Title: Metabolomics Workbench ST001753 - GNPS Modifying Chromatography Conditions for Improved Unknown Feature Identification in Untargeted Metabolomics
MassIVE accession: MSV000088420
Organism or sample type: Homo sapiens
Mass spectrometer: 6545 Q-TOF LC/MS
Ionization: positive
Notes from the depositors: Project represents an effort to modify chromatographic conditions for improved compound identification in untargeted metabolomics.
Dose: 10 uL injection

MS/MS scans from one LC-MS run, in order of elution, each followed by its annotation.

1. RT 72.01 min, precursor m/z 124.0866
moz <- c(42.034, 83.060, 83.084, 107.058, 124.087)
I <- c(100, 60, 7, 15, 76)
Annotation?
The ion is C6H10N3+. Estimated probability 1.00.
Assigned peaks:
- m/z 42.034 C2H4N+
- m/z 83.060 C4H7N2+
- m/z 124.087 C6H10N3+ (precursor)

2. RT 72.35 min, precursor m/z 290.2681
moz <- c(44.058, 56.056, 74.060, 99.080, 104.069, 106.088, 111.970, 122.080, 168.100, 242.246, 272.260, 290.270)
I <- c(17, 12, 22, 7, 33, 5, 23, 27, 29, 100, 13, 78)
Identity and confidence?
The ion is C16H36NO3+. Estimated probability 0.95.
Assigned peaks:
- m/z 74.060 C3H8NO+
- m/z 99.080 C6H11O+
- m/z 104.069 C4H10NO2+
- m/z 122.080 C4H12NO3+
- m/z 242.246 C15H32NO+
- m/z 272.260 C16H34NO2+
- m/z 290.270 C16H36NO3+ (precursor)

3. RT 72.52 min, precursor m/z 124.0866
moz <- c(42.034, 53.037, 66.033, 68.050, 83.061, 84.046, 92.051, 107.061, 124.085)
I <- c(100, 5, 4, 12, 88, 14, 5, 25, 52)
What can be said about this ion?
Unassigned.

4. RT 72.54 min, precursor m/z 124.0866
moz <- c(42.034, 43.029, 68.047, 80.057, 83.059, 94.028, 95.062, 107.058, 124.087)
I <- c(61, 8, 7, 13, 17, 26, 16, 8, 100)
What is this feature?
Ion C6H10N3+, likely [M+H]+ of C6H9N3; structure open. Estimated probability 0.94.
Assigned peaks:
- m/z 42.034 C2H4N+
- m/z 83.059 C4H7N2+
- m/z 124.087 C6H10N3+ (precursor)

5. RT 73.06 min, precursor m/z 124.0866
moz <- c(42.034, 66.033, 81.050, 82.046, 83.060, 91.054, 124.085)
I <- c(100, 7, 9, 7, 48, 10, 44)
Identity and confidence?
The ion is C6H10N3+. Estimated probability 1.00.
Assigned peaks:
- m/z 42.034 C2H4N+
- m/z 66.033 C4H4N+
- m/z 83.060 C4H7N2+
- m/z 124.085 C6H10N3+ (precursor)

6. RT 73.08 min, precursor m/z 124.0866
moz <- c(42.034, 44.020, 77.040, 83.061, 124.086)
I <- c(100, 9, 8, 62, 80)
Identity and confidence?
The ion is C6H10N3+. Estimated probability 0.98.
Assigned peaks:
- m/z 42.034 C2H4N+
- m/z 83.061 C4H7N2+
- m/z 124.086 C6H10N3+ (precursor)

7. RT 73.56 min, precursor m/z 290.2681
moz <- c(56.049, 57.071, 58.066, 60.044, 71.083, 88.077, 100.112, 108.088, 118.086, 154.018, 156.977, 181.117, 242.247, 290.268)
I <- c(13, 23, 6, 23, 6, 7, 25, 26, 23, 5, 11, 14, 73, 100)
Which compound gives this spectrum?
The ion is C16H36NO3+. Estimated probability 0.94.
Assigned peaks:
- m/z 56.049 C3H6N+
- m/z 58.066 C3H8N+
- m/z 60.044 C2H6NO+
- m/z 88.077 C4H10NO+
- m/z 100.112 C6H14N+
- m/z 118.086 C5H12NO2+
- m/z 242.247 C15H32NO+
- m/z 290.268 C16H36NO3+ (precursor)

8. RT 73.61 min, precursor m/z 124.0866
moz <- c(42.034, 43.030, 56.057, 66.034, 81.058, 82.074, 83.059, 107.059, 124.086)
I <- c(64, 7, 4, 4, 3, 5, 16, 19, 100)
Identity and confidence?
The ion is C6H10N3+. Estimated probability 1.00.
Assigned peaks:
- m/z 42.034 C2H4N+
- m/z 66.034 C4H4N+
- m/z 83.059 C4H7N2+
- m/z 107.059 C6H7N2+
- m/z 124.086 C6H10N3+ (precursor)

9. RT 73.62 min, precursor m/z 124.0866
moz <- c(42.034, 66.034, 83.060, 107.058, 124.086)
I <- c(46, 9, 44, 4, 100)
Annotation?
The ion is C6H10N3+. Estimated probability 1.00.
Assigned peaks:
- m/z 42.034 C2H4N+
- m/z 66.034 C4H4N+
- m/z 83.060 C4H7N2+
- m/z 124.086 C6H10N3+ (precursor)

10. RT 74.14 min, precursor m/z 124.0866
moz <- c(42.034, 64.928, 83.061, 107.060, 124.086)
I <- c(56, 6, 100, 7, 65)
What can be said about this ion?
The ion is C6H10N3+. Estimated probability 1.00.
Assigned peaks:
- m/z 42.034 C2H4N+
- m/z 83.061 C4H7N2+
- m/z 107.060 C6H7N2+
- m/z 124.086 C6H10N3+ (precursor)

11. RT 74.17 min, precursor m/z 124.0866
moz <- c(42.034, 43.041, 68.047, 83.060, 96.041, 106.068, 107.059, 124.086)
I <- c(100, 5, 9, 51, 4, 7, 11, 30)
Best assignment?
The ion is C6H10N3+. Estimated probability 1.00.
Assigned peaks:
- m/z 42.034 C2H4N+
- m/z 83.060 C4H7N2+
- m/z 124.086 C6H10N3+ (precursor)

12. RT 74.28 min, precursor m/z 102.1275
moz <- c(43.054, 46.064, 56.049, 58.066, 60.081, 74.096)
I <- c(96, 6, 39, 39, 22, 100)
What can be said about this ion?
The ion is C6H16N+. Estimated probability 0.99.
Assigned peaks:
- m/z 43.054 C3H7+
- m/z 46.064 C2H8N+
- m/z 60.081 C3H10N+
- m/z 74.096 C4H12N+

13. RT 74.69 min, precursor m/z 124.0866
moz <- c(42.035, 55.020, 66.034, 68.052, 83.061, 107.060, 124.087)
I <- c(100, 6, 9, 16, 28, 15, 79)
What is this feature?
The ion is C6H10N3+. Estimated probability 1.00.
Assigned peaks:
- m/z 42.035 C2H4N+
- m/z 66.034 C4H4N+
- m/z 83.061 C4H7N2+
- m/z 107.060 C6H7N2+
- m/z 124.087 C6H10N3+ (precursor)

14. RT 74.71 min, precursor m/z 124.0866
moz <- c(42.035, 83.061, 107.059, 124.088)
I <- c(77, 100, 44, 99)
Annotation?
The ion is C6H10N3+. Estimated probability 1.00.
Assigned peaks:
- m/z 42.035 C2H4N+
- m/z 83.061 C4H7N2+
- m/z 107.059 C6H7N2+
- m/z 124.088 C6H10N3+ (precursor)

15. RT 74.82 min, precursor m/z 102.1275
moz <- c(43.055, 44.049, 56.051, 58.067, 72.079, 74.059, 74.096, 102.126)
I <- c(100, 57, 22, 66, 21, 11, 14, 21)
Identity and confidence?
The ion is C6H16N+. Likely class: Organonitrogen compounds. Estimated probability 0.99.
Assigned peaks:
- m/z 43.055 C3H7+
- m/z 44.049 C2H6N+
- m/z 74.096 C4H12N+

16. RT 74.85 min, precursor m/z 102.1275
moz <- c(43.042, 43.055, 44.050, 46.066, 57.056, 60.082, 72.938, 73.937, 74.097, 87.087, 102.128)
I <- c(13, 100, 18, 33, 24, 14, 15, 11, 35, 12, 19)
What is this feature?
The ion is C6H16N+. Estimated probability 1.00.
Assigned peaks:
- m/z 43.055 C3H7+
- m/z 44.050 C2H6N+
- m/z 46.066 C2H8N+
- m/z 74.097 C4H12N+
- m/z 102.128 C6H16N+ (precursor)

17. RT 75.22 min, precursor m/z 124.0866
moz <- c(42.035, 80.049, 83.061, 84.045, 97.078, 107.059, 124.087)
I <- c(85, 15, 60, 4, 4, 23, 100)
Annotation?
The ion is C6H10N3+. Estimated probability 1.00.
Assigned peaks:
- m/z 42.035 C2H4N+
- m/z 80.049 C5H6N+
- m/z 83.061 C4H7N2+
- m/z 107.059 C6H7N2+
- m/z 124.087 C6H10N3+ (precursor)

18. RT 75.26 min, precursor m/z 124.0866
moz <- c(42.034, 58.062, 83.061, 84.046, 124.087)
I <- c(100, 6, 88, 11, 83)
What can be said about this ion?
The ion is C6H10N3+. Estimated probability 0.98.
Assigned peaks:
- m/z 42.034 C2H4N+
- m/z 83.061 C4H7N2+
- m/z 124.087 C6H10N3+ (precursor)

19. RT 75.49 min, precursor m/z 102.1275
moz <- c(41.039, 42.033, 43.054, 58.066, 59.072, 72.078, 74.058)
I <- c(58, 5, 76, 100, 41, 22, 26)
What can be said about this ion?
The ion is C6H16N+. Estimated probability 1.00.
Assigned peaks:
- m/z 41.039 C3H5+
- m/z 43.054 C3H7+
- m/z 58.066 C3H8N+

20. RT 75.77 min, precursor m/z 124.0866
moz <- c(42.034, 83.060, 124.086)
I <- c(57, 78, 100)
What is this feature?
The ion is C6H10N3+. Estimated probability 1.00.
Assigned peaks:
- m/z 42.034 C2H4N+
- m/z 83.060 C4H7N2+
- m/z 124.086 C6H10N3+ (precursor)

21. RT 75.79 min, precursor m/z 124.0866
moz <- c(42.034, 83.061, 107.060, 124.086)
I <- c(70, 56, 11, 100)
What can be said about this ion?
The ion is C6H10N3+. Estimated probability 1.00.
Assigned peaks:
- m/z 42.034 C2H4N+
- m/z 83.061 C4H7N2+
- m/z 107.060 C6H7N2+
- m/z 124.086 C6H10N3+ (precursor)

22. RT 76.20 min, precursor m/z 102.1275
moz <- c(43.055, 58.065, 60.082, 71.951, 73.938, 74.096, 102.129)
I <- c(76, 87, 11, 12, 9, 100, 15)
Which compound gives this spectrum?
The ion is C6H16N+. Likely class: Organonitrogen compounds. Estimated probability 0.99.
Assigned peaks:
- m/z 43.055 C3H7+
- m/z 58.065 C3H8N+
- m/z 74.096 C4H12N+
- m/z 102.129 C6H16N+ (precursor)

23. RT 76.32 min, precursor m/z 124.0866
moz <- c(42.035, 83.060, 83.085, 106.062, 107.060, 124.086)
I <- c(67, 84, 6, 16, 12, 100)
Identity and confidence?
The ion is C6H10N3+. Estimated probability 1.00.
Assigned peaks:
- m/z 42.035 C2H4N+
- m/z 83.060 C4H7N2+
- m/z 107.060 C6H7N2+
- m/z 124.086 C6H10N3+ (precursor)

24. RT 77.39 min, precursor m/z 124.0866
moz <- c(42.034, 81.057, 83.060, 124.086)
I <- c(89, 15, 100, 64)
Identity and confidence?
The ion is C6H10N3+. Estimated probability 1.00.
Assigned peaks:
- m/z 42.034 C2H4N+
- m/z 83.060 C4H7N2+
- m/z 124.086 C6H10N3+ (precursor)

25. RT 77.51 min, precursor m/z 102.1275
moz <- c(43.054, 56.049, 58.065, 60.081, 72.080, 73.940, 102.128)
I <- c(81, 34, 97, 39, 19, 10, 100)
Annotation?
The ion is C6H16N+. Estimated probability 1.00.
Assigned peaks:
- m/z 43.054 C3H7+
- m/z 58.065 C3H8N+
- m/z 60.081 C3H10N+
- m/z 72.080 C4H10N+
- m/z 102.128 C6H16N+ (precursor)

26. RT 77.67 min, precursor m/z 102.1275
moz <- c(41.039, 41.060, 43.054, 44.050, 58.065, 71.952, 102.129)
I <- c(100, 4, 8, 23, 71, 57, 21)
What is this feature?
Ion C6H16N+, likely [M+H]+ of C6H15N; structure open. Estimated probability 0.99.
Chance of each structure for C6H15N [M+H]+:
- Triethylamine, CCN(CC)CC (38%)
- N,N-dimethylbutylamine, CCCCN(C)C (9%)
- not listed (53%)
Assigned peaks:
- m/z 41.039 C3H5+
- m/z 43.054 C3H7+
- m/z 44.050 C2H6N+
- m/z 58.065 C3H8N+

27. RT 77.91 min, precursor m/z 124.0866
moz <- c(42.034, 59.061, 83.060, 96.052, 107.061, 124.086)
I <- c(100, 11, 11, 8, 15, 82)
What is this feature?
The ion is C6H10N3+. Estimated probability 1.00.
Assigned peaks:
- m/z 42.034 C2H4N+
- m/z 59.061 C2H7N2+
- m/z 83.060 C4H7N2+
- m/z 107.061 C6H7N2+
- m/z 124.086 C6H10N3+ (precursor)

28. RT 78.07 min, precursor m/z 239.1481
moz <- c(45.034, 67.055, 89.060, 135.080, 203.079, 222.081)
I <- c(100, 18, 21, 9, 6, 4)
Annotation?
Ion C10H23O6+, likely [M+H]+ of C10H22O6; structure open. Estimated probability 0.96.
Chance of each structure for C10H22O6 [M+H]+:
- pentaethylene glycol, OCCOCCOCCOCCOCCO (50%)
- not listed (50%)
Assigned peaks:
- m/z 45.034 C2H5O+
- m/z 67.055 C5H7+
- m/z 89.060 C4H9O2+
- m/z 135.080 C9H11O+

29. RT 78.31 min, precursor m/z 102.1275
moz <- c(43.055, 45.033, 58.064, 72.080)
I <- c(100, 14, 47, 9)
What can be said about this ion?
The ion is C6H16N+. Estimated probability 1.00.
Assigned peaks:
- m/z 43.055 C3H7+
- m/z 58.064 C3H8N+
- m/z 72.080 C4H10N+
